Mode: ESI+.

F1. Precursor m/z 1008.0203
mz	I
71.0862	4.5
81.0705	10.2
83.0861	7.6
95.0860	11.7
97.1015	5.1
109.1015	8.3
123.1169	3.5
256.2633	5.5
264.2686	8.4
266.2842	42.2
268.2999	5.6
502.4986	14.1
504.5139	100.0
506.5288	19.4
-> The ion is C68H131N2O2+. Likely class: Fatty Acyls. Confidence 0.91. Collision energy 30.
Annotated peaks: m/z 71.0862 C5H11+; m/z 81.0705 C6H9+; m/z 83.0861 C6H11+; m/z 95.0860 C7H11+; m/z 97.1015 C7H13+; m/z 109.1015 C8H13+; m/z 256.2633 C16H34NO+; m/z 264.2686 C18H34N+; m/z 266.2842 C18H36N+; m/z 268.2999 C18H38N+; m/z 502.4986 C34H64NO+; m/z 504.5139 C34H66NO+
